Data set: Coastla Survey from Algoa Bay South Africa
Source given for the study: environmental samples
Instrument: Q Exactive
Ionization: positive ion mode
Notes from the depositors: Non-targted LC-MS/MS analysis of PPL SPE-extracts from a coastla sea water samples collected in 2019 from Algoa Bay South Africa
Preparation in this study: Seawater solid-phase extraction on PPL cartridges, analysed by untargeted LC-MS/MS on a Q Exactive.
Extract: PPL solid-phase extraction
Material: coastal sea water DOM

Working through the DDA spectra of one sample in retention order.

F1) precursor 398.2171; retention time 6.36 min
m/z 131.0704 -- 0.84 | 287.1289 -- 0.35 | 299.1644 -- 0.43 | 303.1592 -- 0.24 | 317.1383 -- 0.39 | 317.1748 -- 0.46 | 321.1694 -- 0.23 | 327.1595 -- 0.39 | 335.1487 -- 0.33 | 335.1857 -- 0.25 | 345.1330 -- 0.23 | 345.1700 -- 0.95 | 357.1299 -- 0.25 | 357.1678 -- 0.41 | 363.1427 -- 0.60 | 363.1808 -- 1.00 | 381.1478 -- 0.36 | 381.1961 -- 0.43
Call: Ion C20H32NO7+, likely [M+NH4]+ of C20H28O7; structure open.
Fragment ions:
  131.0704: C6H11O3+
  287.1289: C17H19O4+
  299.1644: C19H23O3+ (loss of CH9NO4)
  303.1592: C18H23O4+ (loss of C2H9NO3)
  317.1383: C18H21O5+ (loss of C2H11NO2)
  317.1748: C19H25O4+ (loss of CH7NO3)
  321.1694: C18H25O5+ (loss of C2H7NO2)
  327.1595: C20H23O4+ (loss of H9NO3)
  335.1487: C18H23O6+ (loss of C2H9NO)
  335.1857: C19H27O5+ (loss of CH5NO2)
  345.1700: C20H25O5+ (loss of 2 H2O + NH3)
  363.1808: C20H27O6+ (loss of H2O + NH3)

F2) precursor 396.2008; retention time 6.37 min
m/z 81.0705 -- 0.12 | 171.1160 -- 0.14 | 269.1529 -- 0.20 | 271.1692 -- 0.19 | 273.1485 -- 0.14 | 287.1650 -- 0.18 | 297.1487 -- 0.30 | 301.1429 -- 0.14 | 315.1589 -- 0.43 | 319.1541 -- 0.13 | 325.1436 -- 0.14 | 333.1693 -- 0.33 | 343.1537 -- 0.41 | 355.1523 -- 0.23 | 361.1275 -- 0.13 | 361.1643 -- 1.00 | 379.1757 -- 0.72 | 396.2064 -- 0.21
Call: Ion C20H30NO7+, likely [M+NH4]+ of C20H26O7; structure open.
Fragment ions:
  81.0705: C6H9+
  271.1692: C18H23O2+
  273.1485: C17H21O3+
  287.1650: C18H23O3+
  297.1487: C19H21O3+ (loss of CH9NO4)
  315.1589: C19H23O4+ (loss of CH7NO3)
  319.1541: C18H23O5+ (loss of C2H7NO2)
  325.1436: C20H21O4+ (loss of H9NO3)
  343.1537: C20H23O5+ (loss of 2 H2O + NH3)
  361.1643: C20H25O6+ (loss of H2O + NH3)
  379.1757: C20H27O7+ (loss of NH3)
  396.2064: C20H30NO7+ precursor

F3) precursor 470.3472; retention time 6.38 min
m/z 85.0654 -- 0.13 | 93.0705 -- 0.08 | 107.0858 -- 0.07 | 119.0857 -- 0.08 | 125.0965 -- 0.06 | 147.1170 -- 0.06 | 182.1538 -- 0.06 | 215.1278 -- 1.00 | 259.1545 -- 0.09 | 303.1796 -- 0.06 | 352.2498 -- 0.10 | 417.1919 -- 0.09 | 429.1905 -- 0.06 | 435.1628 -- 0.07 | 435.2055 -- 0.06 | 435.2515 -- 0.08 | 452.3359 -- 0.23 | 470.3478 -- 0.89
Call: Composition C26H48NO6+; not identified further.
Fragment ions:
  85.0654: C5H9O+
  93.0705: C7H9+
  107.0858: C8H11+
  119.0857: C9H11+
  125.0965: C8H13O+
  147.1170: C11H15+
  182.1538: C11H20NO+
  215.1278: C11H19O4+
  259.1545: C13H23O5+
  352.2498: C20H34NO4+
  470.3478: C26H48NO6+ precursor

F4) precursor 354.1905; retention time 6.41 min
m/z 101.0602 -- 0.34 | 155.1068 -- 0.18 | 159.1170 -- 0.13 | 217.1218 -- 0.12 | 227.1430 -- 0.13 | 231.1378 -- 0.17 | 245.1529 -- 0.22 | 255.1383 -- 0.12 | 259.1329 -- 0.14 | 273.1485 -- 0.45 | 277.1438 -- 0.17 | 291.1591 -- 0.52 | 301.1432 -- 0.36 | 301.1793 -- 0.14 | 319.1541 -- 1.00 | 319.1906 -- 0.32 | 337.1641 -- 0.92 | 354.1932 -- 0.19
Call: Ion C18H28NO6+, likely [M+NH4]+ of C18H24O6; structure open.
Fragment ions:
  101.0602: C5H9O2+
  155.1068: C9H15O2+
  159.1170: C12H15+
  227.1430: C16H19O+
  231.1378: C15H19O2+
  255.1383: C17H19O2+ (loss of CH9NO4)
  259.1329: C16H19O3+ (loss of C2H9NO3)
  273.1485: C17H21O3+ (loss of CH7NO3)
  277.1438: C16H21O4+ (loss of C2H7NO2)
  291.1591: C17H23O4+ (loss of CH5NO2)
  301.1432: C18H21O4+ (loss of 2 H2O + NH3)
  319.1541: C18H23O5+ (loss of H2O + NH3)
  354.1932: C18H28NO6+ precursor

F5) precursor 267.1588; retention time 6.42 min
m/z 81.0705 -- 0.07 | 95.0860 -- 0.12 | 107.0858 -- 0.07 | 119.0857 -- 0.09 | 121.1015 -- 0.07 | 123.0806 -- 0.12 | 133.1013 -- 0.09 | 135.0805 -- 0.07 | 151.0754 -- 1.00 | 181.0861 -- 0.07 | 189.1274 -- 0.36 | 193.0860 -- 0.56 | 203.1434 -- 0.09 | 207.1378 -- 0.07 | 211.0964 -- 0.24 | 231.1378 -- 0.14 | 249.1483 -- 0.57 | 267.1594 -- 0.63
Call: Ion C15H23O4+, likely [M+H]+ of C15H22O4; structure open.
Fragment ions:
  81.0705: C6H9+
  95.0860: C7H11+
  107.0858: C8H11+
  119.0857: C9H11+
  121.1015: C9H13+
  123.0806: C8H11O+
  133.1013: C10H13+
  135.0805: C9H11O+
  151.0754: C9H11O2+
  181.0861: C10H13O3+ (loss of C5H10O)
  189.1274: C13H17O+ (loss of C2H6O3)
  193.0860: C11H13O3+ (loss of C4H10O)
  203.1434: C14H19O+ (loss of CH2O2 + H2O)
  207.1378: C13H19O2+ (loss of C2H4O2)
  211.0964: C11H15O4+ (loss of C4H8)
  231.1378: C15H19O2+ (loss of 2 H2O)
  249.1483: C15H21O3+ (loss of H2O)
  267.1594: C15H23O4+ precursor

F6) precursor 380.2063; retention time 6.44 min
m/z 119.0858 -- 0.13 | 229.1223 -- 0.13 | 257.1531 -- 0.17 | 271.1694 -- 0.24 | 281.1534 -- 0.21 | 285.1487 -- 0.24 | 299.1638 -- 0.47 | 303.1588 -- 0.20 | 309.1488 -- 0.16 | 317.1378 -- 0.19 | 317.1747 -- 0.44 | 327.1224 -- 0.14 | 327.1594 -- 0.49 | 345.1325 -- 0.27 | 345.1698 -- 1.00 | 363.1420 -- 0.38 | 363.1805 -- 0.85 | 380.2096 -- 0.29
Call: Ion C20H30NO6+, likely [M+NH4]+ of C20H26O6; structure open.
Fragment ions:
  119.0858: C9H11+
  229.1223: C15H17O2+
  271.1694: C18H23O2+
  281.1534: C19H21O2+ (loss of CH9NO4)
  285.1487: C18H21O3+ (loss of C2H9NO3)
  299.1638: C19H23O3+ (loss of CH7NO3)
  303.1588: C18H23O4+ (loss of C2H7NO2)
  309.1488: C20H21O3+ (loss of H9NO3)
  317.1747: C19H25O4+ (loss of CH5NO2)
  327.1594: C20H23O4+ (loss of 2 H2O + NH3)
  345.1698: C20H25O5+ (loss of H2O + NH3)
  363.1805: C20H27O6+ (loss of NH3)
  380.2096: C20H30NO6+ precursor

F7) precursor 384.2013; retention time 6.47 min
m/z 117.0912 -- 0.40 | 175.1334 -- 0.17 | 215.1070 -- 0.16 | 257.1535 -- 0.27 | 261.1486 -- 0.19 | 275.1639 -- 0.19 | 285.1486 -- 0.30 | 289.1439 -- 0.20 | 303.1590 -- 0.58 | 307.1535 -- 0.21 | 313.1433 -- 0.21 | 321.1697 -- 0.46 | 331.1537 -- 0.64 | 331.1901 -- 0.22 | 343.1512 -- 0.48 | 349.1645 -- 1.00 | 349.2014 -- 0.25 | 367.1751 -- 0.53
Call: Ion C19H30NO7+, likely [M+NH4]+ of C19H26O7; structure open.
Fragment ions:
  117.0912: C6H13O2+
  175.1334: C9H19O3+
  257.1535: C17H21O2+
  261.1486: C16H21O3+
  275.1639: C17H23O3+
  285.1486: C18H21O3+ (loss of CH9NO4)
  289.1439: C17H21O4+ (loss of C2H9NO3)
  303.1590: C18H23O4+ (loss of CH7NO3)
  313.1433: C19H21O4+ (loss of H9NO3)
  321.1697: C18H25O5+ (loss of CH5NO2)
  331.1537: C19H23O5+ (loss of 2 H2O + NH3)
  349.1645: C19H25O6+ (loss of H2O + NH3)
  367.1751: C19H27O7+ (loss of NH3)

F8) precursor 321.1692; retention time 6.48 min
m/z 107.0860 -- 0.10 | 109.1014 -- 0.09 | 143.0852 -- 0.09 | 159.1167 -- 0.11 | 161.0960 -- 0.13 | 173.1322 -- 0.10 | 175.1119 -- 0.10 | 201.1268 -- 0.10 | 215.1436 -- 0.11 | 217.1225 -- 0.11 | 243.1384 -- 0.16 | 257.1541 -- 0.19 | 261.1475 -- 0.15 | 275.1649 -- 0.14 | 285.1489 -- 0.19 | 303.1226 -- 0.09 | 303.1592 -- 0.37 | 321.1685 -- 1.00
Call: Precursor ion composition C18H25O5+; no structure assigned. Co-elutes with F7, which gives this ion as a fragment: possibly formed in the source.
Fragment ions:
  107.0860: C8H11+
  109.1014: C8H13+
  143.0852: C11H11+
  159.1167: C12H15+
  161.0960: C11H13O+
  173.1322: C13H17+
  175.1119: C12H15O+
  215.1436: C15H19O+
  217.1225: C14H17O2+
  243.1384: C16H19O2+ (loss of C2H6O3)
  257.1541: C17H21O2+ (loss of CH2O2 + H2O)
  275.1649: C17H23O3+ (loss of CH2O2)
  285.1489: C18H21O3+ (loss of 2 H2O)
  303.1592: C18H23O4+ (loss of H2O)
  321.1685: C18H25O5+ precursor

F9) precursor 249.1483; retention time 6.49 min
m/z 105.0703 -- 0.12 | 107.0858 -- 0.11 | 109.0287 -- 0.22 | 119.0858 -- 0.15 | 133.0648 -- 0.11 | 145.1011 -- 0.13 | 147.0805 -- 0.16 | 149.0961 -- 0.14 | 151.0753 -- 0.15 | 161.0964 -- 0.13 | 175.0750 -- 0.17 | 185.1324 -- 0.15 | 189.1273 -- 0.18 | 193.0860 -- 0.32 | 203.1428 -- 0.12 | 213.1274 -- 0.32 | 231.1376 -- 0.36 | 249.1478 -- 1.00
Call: Composition C15H21O3+; not identified further.
Fragment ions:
  105.0703: C8H9+
  107.0858: C8H11+
  109.0287: C6H5O2+
  119.0858: C9H11+
  133.0648: C9H9O+
  145.1011: C11H13+
  147.0805: C10H11O+
  149.0961: C10H13O+
  151.0753: C9H11O2+ (loss of C6H10O)
  161.0964: C11H13O+ (loss of C4H8O2)
  175.0750: C11H11O2+ (loss of C4H10O)
  185.1324: C14H17+ (loss of CH2O2 + H2O)
  189.1273: C13H17O+ (loss of C2H4O2)
  193.0860: C11H13O3+ (loss of C4H8)
  203.1428: C14H19O+ (loss of CH2O2)
  213.1274: C15H17O+ (loss of 2 H2O)
  231.1376: C15H19O2+ (loss of H2O)
  249.1478: C15H21O3+ precursor

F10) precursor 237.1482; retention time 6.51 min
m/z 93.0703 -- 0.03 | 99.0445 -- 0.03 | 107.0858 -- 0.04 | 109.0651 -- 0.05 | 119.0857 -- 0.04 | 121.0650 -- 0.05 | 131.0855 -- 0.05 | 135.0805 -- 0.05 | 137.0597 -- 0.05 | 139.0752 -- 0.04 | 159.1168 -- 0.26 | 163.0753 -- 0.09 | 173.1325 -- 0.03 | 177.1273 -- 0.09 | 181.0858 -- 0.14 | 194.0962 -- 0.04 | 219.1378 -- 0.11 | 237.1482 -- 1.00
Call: Ion C14H21O3+, likely [M+H]+ of C14H20O3; structure open.
Fragment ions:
  93.0703: C7H9+
  99.0445: C5H7O2+
  107.0858: C8H11+
  109.0651: C7H9O+
  119.0857: C9H11+
  121.0650: C8H9O+
  131.0855: C10H11+
  135.0805: C9H11O+
  137.0597: C8H9O2+
  139.0752: C8H11O2+ (loss of C6H10O)
  159.1168: C12H15+ (loss of C2H6O3)
  163.0753: C10H11O2+ (loss of C4H10O)
  173.1325: C13H17+ (loss of CH2O2 + H2O)
  177.1273: C12H17O+ (loss of C2H4O2)
  181.0858: C10H13O3+ (loss of C4H8)
  219.1378: C14H19O2+ (loss of H2O)
  237.1482: C14H21O3+ precursor

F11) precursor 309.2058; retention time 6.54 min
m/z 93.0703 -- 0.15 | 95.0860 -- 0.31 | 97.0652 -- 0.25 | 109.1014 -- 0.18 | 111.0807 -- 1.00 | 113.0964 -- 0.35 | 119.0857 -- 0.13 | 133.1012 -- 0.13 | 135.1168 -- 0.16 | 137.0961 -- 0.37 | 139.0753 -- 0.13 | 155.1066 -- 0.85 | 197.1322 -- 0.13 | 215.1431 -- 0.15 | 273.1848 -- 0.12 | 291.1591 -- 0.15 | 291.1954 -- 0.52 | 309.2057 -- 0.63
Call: Composition C18H29O4+; not identified further.
Fragment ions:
  93.0703: C7H9+
  95.0860: C7H11+
  97.0652: C6H9O+
  109.1014: C8H13+
  111.0807: C7H11O+
  113.0964: C7H13O+
  119.0857: C9H11+
  133.1012: C10H13+
  135.1168: C10H15+
  137.0961: C9H13O+
  139.0753: C8H11O2+
  155.1066: C9H15O2+
  197.1322: C15H17+
  215.1431: C15H19O+ (loss of C3H10O3)
  273.1848: C18H25O2+ (loss of 2 H2O)
  291.1954: C18H27O3+ (loss of H2O)
  309.2057: C18H29O4+ precursor

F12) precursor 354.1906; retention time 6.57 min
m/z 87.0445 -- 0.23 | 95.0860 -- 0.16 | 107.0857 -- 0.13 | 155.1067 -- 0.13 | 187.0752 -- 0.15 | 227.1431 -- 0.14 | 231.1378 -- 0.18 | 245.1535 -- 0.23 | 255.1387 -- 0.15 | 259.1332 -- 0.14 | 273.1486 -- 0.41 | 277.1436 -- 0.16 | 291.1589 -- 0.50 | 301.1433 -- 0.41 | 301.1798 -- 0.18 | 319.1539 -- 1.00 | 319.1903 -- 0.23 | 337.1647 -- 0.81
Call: Ion C18H28NO6+, likely [M+NH4]+ of C18H24O6; structure open.
Fragment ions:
  87.0445: C4H7O2+
  95.0860: C7H11+
  107.0857: C8H11+
  155.1067: C9H15O2+
  187.0752: C12H11O2+
  227.1431: C16H19O+
  231.1378: C15H19O2+
  245.1535: C16H21O2+
  255.1387: C17H19O2+ (loss of CH9NO4)
  259.1332: C16H19O3+ (loss of C2H9NO3)
  273.1486: C17H21O3+ (loss of CH7NO3)
  277.1436: C16H21O4+ (loss of C2H7NO2)
  291.1589: C17H23O4+ (loss of CH5NO2)
  301.1433: C18H21O4+ (loss of 2 H2O + NH3)
  319.1539: C18H23O5+ (loss of H2O + NH3)
  337.1647: C18H25O6+ (loss of NH3)

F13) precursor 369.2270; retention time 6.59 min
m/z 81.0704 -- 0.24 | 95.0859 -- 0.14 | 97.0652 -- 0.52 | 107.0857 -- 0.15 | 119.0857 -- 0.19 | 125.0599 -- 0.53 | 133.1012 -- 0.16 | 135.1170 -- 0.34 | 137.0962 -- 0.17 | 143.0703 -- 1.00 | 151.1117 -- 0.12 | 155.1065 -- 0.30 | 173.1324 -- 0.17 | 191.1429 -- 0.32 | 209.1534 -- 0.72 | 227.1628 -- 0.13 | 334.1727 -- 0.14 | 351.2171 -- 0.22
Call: Ion C20H33O6+, likely [M+H]+ of C20H32O6; structure open.
Fragment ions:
  81.0704: C6H9+
  95.0859: C7H11+
  97.0652: C6H9O+
  107.0857: C8H11+
  119.0857: C9H11+
  125.0599: C7H9O2+
  133.1012: C10H13+
  135.1170: C10H15+
  137.0962: C9H13O+
  143.0703: C7H11O3+
  151.1117: C10H15O+
  155.1065: C9H15O2+
  173.1324: C13H17+
  191.1429: C13H19O+
  209.1534: C13H21O2+
  351.2171: C20H31O5+ (loss of H2O)

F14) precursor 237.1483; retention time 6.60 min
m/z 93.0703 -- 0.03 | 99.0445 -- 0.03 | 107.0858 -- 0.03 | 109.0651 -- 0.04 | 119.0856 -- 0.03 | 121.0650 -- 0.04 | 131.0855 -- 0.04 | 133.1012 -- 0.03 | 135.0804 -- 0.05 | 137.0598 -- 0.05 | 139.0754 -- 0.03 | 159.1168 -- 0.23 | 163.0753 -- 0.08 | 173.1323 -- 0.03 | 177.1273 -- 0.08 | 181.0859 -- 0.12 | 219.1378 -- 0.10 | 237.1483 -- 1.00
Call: Ion C14H21O3+, likely [M+H]+ of C14H20O3; structure open.
Fragment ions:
  93.0703: C7H9+
  99.0445: C5H7O2+
  107.0858: C8H11+
  109.0651: C7H9O+
  119.0856: C9H11+
  121.0650: C8H9O+
  131.0855: C10H11+
  133.1012: C10H13+
  135.0804: C9H11O+
  137.0598: C8H9O2+
  139.0754: C8H11O2+ (loss of C6H10O)
  159.1168: C12H15+ (loss of C2H6O3)
  163.0753: C10H11O2+ (loss of C4H10O)
  173.1323: C13H17+ (loss of CH2O2 + H2O)
  177.1273: C12H17O+ (loss of C2H4O2)
  181.0859: C10H13O3+ (loss of C4H8)
  219.1378: C14H19O2+ (loss of H2O)
  237.1483: C14H21O3+ precursor

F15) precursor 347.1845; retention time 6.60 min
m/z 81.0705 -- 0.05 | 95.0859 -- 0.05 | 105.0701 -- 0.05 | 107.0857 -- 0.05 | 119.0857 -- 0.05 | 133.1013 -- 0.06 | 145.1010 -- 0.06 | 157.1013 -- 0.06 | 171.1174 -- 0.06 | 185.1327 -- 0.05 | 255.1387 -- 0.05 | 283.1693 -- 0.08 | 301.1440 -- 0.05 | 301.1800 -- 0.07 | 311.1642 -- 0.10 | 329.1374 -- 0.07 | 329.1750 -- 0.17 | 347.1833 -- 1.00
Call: No confident match or formula.

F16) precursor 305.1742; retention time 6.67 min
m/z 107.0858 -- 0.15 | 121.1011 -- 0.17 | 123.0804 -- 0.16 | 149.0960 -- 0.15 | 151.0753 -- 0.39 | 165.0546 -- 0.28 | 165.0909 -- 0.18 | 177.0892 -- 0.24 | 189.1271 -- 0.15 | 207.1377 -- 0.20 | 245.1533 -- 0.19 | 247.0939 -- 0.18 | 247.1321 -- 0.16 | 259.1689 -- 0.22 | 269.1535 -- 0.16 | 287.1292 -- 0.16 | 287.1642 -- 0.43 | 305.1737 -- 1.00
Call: Composition C18H25O4+; not identified further.
Fragment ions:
  107.0858: C8H11+
  121.1011: C9H13+
  123.0804: C8H11O+
  149.0960: C10H13O+
  151.0753: C9H11O2+
  165.0546: C9H9O3+
  165.0909: C10H13O2+
  189.1271: C13H17O+
  207.1377: C13H19O2+ (loss of C5H6O2)
  245.1533: C16H21O2+ (loss of C2H4O2)
  259.1689: C17H23O2+ (loss of CH2O2)
  269.1535: C18H21O2+ (loss of 2 H2O)
  287.1642: C18H23O3+ (loss of H2O)
  305.1737: C18H25O4+ precursor

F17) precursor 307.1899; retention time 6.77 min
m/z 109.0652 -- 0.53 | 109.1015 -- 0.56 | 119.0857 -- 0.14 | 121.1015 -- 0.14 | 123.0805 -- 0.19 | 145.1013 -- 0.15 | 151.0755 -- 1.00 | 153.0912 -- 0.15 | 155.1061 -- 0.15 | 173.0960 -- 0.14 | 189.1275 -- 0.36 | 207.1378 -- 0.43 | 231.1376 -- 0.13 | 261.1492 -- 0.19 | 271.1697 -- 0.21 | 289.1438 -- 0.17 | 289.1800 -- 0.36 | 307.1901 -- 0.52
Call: Composition C18H27O4+; not identified further.
Fragment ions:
  109.0652: C7H9O+
  109.1015: C8H13+
  119.0857: C9H11+
  121.1015: C9H13+
  123.0805: C8H11O+
  145.1013: C11H13+
  151.0755: C9H11O2+
  153.0912: C9H13O2+
  155.1061: C9H15O2+
  173.0960: C12H13O+
  189.1275: C13H17O+
  207.1378: C13H19O2+
  231.1376: C15H19O2+ (loss of C3H8O2)
  261.1492: C16H21O3+ (loss of C2H6O)
  271.1697: C18H23O2+ (loss of 2 H2O)
  289.1800: C18H25O3+ (loss of H2O)
  307.1901: C18H27O4+ precursor

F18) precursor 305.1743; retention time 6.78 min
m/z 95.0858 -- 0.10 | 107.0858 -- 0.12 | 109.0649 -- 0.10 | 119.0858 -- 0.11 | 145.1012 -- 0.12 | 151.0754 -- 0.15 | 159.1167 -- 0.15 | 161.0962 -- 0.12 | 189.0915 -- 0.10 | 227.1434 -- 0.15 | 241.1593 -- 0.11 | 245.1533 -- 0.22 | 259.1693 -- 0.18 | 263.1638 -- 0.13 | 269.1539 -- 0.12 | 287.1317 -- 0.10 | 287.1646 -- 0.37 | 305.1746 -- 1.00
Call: Composition C18H25O4+; not identified further.
Fragment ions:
  95.0858: C7H11+
  107.0858: C8H11+
  109.0649: C7H9O+
  119.0858: C9H11+
  145.1012: C11H13+
  151.0754: C9H11O2+
  159.1167: C12H15+
  161.0962: C11H13O+
  189.0915: C12H13O2+
  227.1434: C16H19O+ (loss of C2H6O3)
  241.1593: C17H21O+ (loss of CH2O2 + H2O)
  245.1533: C16H21O2+ (loss of C2H4O2)
  259.1693: C17H23O2+ (loss of CH2O2)
  263.1638: C16H23O3+ (loss of C2H2O)
  269.1539: C18H21O2+ (loss of 2 H2O)
  287.1646: C18H23O3+ (loss of H2O)
  305.1746: C18H25O4+ precursor

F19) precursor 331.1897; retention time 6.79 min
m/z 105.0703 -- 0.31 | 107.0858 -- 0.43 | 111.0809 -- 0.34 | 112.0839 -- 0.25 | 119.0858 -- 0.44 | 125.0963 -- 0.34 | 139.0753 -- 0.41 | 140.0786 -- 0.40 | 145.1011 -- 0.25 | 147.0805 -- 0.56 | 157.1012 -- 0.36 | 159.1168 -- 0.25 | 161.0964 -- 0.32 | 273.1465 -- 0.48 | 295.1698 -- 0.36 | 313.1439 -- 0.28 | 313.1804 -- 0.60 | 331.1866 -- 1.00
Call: Composition C20H27O4+; not identified further.
Fragment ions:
  105.0703: C8H9+
  107.0858: C8H11+
  111.0809: C7H11O+
  119.0858: C9H11+
  125.0963: C8H13O+
  139.0753: C8H11O2+
  145.1011: C11H13+
  147.0805: C10H11O+
  157.1012: C12H13+
  159.1168: C12H15+
  161.0964: C11H13O+
  295.1698: C20H23O2+ (loss of 2 H2O)
  313.1804: C20H25O3+ (loss of H2O)

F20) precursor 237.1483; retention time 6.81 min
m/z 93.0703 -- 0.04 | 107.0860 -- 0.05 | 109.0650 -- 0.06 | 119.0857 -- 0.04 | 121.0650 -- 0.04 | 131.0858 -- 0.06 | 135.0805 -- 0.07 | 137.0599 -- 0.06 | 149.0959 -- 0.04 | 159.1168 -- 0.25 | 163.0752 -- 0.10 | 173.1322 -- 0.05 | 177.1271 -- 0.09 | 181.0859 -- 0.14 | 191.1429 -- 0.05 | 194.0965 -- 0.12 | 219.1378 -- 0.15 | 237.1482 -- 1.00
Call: Ion C14H21O3+, likely [M+H]+ of C14H20O3; structure open.
Fragment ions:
  93.0703: C7H9+
  107.0860: C8H11+
  109.0650: C7H9O+
  119.0857: C9H11+
  121.0650: C8H9O+
  131.0858: C10H11+
  135.0805: C9H11O+
  137.0599: C8H9O2+
  149.0959: C10H13O+ (loss of C4H8O2)
  159.1168: C12H15+ (loss of C2H6O3)
  163.0752: C10H11O2+ (loss of C4H10O)
  173.1322: C13H17+ (loss of CH2O2 + H2O)
  177.1271: C12H17O+ (loss of C2H4O2)
  181.0859: C10H13O3+ (loss of C4H8)
  191.1429: C13H19O+ (loss of CH2O2)
  219.1378: C14H19O2+ (loss of H2O)
  237.1482: C14H21O3+ precursor
